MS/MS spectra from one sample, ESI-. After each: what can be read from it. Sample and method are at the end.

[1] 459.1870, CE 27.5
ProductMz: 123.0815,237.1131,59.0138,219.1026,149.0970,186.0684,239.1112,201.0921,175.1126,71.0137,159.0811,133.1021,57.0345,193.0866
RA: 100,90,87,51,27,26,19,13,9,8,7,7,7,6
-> Composition C21H31O11-; not identified further.

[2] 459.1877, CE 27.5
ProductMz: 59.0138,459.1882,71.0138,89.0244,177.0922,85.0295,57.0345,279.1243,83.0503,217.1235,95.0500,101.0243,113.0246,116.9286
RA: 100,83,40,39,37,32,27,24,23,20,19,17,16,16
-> Fragments: 177.0922 C11H13O2-, 89.0244 C3H5O3-, 71.0138 C3H3O2-, 59.0138 C2H3O2-. Ion C21H31O11-, likely [M-H]- of C21H32O11; structure open.

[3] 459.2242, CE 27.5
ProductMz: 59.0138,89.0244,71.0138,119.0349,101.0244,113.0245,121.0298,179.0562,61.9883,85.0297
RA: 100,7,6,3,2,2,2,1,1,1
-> Ion C22H35O10-, likely [M-H]- of C22H36O10; structure open.

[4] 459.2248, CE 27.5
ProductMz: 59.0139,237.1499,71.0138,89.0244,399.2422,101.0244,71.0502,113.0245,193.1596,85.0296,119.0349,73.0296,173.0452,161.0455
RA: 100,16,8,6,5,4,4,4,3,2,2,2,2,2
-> Ion C22H35O10-, likely [M-H]- of C22H36O10; structure open.

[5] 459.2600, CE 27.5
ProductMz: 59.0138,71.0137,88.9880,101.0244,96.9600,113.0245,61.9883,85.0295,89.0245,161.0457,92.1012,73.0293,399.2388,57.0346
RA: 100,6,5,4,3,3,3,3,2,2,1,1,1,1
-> Composition C23H39O9-; not identified further.

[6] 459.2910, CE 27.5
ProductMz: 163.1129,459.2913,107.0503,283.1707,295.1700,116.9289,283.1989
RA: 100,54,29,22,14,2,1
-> Ion C31H39O3-, likely [M-H]- of C31H40O3; structure open.
Chance of each structure for C31H40O3 [M-H]-: Cc1cc(Cc2cc(C)cc(C(C)(C)C)c2O)c(O)c(Cc2cc(C)cc(C(C)(C)C)c2O)c1 (48%) | CCCCc1cc(C)cc(Cc2cc(C)cc(Cc3cc(C)cc(CCCC)c3O)c2O)c1O (5%) | something else (47%)

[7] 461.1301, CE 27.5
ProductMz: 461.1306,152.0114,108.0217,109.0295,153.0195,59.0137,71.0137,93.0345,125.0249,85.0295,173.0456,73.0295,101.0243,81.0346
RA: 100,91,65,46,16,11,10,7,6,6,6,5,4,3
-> Composition C19H25O13-; not identified further.

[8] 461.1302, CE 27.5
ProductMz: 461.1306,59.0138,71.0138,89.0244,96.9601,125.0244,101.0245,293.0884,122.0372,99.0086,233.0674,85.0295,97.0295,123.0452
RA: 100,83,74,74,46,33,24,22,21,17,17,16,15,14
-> Peaks explained: 89.0244 C3H5O3-, 71.0138 C3H3O2-, 59.0138 C2H3O2-. Level 3: related to the [M-H]- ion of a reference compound, Cc1occc(=O)c1OC1OC(COC2OCC(O)(CO)C2O)C(O)C(O)C1O, with +C2H2O (+42.0106 Da). 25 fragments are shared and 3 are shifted. Formula C19H26O13, [M-H]-. Reads as an acetyl group added. The scaffold is a hypothesis.

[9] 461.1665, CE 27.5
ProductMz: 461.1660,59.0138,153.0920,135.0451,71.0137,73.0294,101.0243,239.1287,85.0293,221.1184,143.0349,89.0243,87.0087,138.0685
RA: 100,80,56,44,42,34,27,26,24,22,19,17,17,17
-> Diagnostic: 59.0138 acetate or sugar cross-ring ion. Level 3: C20H30O12 | [M-H]- | Forsythoside E or isomer | CC1OC(OCC2OC(OCCc3ccc(O)c(O)c3)C(O)C(O)C2O)C(O)C(O)C1O.

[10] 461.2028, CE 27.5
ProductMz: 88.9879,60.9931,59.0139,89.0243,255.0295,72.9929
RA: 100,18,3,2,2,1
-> Peaks explained: 88.9879 C2HO4-, 60.9931 CHO3-. Composition C21H33O11-; not identified further.

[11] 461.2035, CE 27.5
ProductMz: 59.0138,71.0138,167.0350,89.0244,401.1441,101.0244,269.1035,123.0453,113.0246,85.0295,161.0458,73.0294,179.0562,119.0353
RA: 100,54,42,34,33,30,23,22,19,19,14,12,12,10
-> Composition C21H33O11-; not identified further.

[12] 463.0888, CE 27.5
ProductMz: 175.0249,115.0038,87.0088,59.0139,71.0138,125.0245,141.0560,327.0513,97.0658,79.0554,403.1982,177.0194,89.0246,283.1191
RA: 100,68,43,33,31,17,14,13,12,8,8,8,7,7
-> Fragment formulas: 175.0249 C6H7O6-, 125.0245 C6H5O3-, 115.0038 C4H3O4-, 87.0088 C3H3O3-, 71.0138 C3H3O2-, 59.0139 C2H3O2-. Ion C21H19O12-, likely [M-H]- of C21H20O12; structure open.

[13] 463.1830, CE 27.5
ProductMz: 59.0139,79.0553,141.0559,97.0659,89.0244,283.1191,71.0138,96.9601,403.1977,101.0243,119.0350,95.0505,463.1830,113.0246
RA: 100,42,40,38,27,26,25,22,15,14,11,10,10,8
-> Fragment formulas: 283.1191 C14H19O6-, 141.0559 C7H9O3-, 97.0659 C6H9O-, 89.0244 C3H5O3-, 79.0553 C6H7-, 59.0139 C2H3O2-. Ion C20H31O12-, likely [M-H]- of C20H32O12; structure open.

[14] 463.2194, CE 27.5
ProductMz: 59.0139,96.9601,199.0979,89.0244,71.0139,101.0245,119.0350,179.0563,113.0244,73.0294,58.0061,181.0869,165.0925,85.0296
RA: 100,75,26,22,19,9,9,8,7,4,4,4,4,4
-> Composition C21H35O11-; not identified further. Likely class: Prenol lipids.

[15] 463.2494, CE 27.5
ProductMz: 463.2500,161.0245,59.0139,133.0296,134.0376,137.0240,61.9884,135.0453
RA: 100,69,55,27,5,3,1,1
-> Ion C29H35O5-, likely [M-H]- of C29H36O5; structure open.
Chance of each structure for C29H36O5 [M-H]-: C=C1C(CCOC(=O)C=Cc2ccc(O)c(O)c2)=CC(=O)C2C1CCC1C(C)(C)CCCC21C (27%) | CC1(C)C(=O)CCC2(C)C3CCC4CC3(C=C4COC(=O)C=Cc3ccc(O)c(O)c3)CCC12 (3%) | something else (70%)

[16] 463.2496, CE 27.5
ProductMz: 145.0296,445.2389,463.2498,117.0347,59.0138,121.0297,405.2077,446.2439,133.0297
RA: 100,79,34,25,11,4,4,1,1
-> Ion C29H35O5-, likely [M-H]- of C29H36O5; structure open. Likely class: Prenol lipids.

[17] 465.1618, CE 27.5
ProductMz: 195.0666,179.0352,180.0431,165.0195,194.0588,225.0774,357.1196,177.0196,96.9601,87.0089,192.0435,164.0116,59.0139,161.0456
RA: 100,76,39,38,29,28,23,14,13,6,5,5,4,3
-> Tentative composition C19H29O13-.

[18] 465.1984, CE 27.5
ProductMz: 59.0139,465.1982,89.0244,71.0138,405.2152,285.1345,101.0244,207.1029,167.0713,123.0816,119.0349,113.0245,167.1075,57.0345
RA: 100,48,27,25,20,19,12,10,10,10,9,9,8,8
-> Fragments: 285.1345 C14H21O6-, 89.0244 C3H5O3-, 71.0138 C3H3O2-, 59.0139 C2H3O2-. Ion C20H33O12-, likely [M-H]- of C20H34O12; structure open.

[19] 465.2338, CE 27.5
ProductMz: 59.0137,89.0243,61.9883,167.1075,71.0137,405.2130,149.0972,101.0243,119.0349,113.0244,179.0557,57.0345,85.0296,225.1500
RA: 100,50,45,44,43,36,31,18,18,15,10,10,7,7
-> Composition C21H37O11-; not identified further.

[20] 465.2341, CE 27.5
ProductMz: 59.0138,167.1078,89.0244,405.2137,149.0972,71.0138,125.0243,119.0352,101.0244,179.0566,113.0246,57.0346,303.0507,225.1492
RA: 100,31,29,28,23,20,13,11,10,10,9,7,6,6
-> Assigned ions: 405.2137 C19H33O9-, 167.1078 C10H15O2-, 89.0244 C3H5O3-, 59.0138 C2H3O2-. Composition C21H37O11-; not identified further.

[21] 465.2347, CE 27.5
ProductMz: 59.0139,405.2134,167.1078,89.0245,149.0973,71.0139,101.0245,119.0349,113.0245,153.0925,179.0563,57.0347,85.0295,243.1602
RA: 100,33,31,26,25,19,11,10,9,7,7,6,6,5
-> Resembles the [M+HCOO]- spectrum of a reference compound (CC(O)C=CC1(O)C(C)C(O)C(OC2OC(CO)C(O)C(O)C2O)CC1(C)C, m/z 451.2185); the precursor differs by +CH2. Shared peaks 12, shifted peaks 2. Formula C20H36O9, [M+HCOO]-. The link is tentative. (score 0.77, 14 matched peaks).

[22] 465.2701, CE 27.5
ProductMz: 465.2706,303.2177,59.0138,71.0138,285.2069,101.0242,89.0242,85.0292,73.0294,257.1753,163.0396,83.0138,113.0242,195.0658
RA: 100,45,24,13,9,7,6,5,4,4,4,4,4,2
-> Assigned ions: 303.2177 C16H31O5-, 285.2069 C16H29O4-, 101.0242 C4H5O3-, 89.0242 C3H5O3-, 71.0138 C3H3O2-, 59.0138 C2H3O2-. Ion C22H41O10-, likely [M-H]- of C22H42O10; structure open.

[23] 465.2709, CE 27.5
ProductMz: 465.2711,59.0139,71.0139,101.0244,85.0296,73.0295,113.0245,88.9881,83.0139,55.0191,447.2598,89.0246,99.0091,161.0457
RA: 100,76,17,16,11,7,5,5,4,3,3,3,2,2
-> Assigned ions: 101.0244 C4H5O3-, 85.0296 C4H5O2-, 71.0139 C3H3O2-, 59.0139 C2H3O2-. Ion C22H41O10-, likely [M-H]- of C22H42O10; structure open.

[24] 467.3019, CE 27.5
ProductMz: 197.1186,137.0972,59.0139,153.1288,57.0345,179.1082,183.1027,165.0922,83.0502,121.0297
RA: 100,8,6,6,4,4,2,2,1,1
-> Best formula C26H44O7 as [M-H]-; not identified further.

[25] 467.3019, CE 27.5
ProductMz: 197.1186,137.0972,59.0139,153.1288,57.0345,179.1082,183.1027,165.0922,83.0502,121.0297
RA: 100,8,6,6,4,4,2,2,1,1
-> C26H43O7- fits the precursor and fragments; [M-H]- of C26H44O7. Structure not assigned.

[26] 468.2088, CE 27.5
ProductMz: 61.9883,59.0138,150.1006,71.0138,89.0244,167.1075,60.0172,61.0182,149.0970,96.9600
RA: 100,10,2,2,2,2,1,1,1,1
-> The ion is best explained as C19H34NO12-.

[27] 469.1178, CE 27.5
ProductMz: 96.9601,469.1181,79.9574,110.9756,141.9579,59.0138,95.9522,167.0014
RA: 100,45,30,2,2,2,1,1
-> Ion C21H25O10S-, likely [M-H]- of C21H26O10S; structure open.

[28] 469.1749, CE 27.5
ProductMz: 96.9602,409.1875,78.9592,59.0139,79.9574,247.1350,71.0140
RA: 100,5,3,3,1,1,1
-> Ion C19H33O11S-, likely [M-H]- of C19H34O11S; structure open.
Chance of each structure for C19H34O11S [M-H]-: CC(C=CC1C(C)C(O)C(O)CC1(C)C)OC1OC(CO)C(OS(=O)(=O)O)C(O)C1O (10%) | something else (90%)

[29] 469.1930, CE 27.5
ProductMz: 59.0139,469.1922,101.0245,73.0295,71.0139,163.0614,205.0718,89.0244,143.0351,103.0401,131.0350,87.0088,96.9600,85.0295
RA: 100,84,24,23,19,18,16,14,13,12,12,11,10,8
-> Ion C19H33O13-, likely [M-H]- of C19H34O13; structure open. Likely class: Organooxygen compounds.

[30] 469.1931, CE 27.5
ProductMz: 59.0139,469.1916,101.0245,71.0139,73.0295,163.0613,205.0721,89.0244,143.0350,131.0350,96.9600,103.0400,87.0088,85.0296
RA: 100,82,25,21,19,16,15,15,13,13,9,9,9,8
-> Fragment formulas: 205.0721 C8H13O6-, 163.0613 C6H11O5-, 101.0245 C4H5O3-, 73.0295 C3H5O2-, 71.0139 C3H3O2-, 59.0139 C2H3O2-. Ion C19H33O13-, likely [M-H]- of C19H34O13; structure open. Likely class: Organooxygen compounds.

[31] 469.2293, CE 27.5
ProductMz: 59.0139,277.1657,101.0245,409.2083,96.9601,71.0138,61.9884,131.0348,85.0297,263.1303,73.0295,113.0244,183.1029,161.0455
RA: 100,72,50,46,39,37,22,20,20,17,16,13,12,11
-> Composition C20H37O12-; not identified further. Likely class: Fatty Acyls.

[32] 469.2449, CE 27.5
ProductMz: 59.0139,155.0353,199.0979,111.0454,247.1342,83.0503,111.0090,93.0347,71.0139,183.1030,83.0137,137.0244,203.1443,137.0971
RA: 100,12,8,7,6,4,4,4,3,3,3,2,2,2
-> Fragments: 155.0353 C7H7O4-, 59.0139 C2H3O2-. Composition C24H37O9-; not identified further. Likely class: Prenol lipids.

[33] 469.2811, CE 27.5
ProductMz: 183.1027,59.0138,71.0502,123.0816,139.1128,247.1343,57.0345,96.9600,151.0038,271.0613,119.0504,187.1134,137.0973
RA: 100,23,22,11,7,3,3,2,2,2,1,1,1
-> Tentative composition C25H41O8-.

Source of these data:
Species named by the depositors: Illicium henryi
Acquired on: Q Exactive
Data set: Reference metabolome of Illicium henryi, several tissues, redundant spectra removed
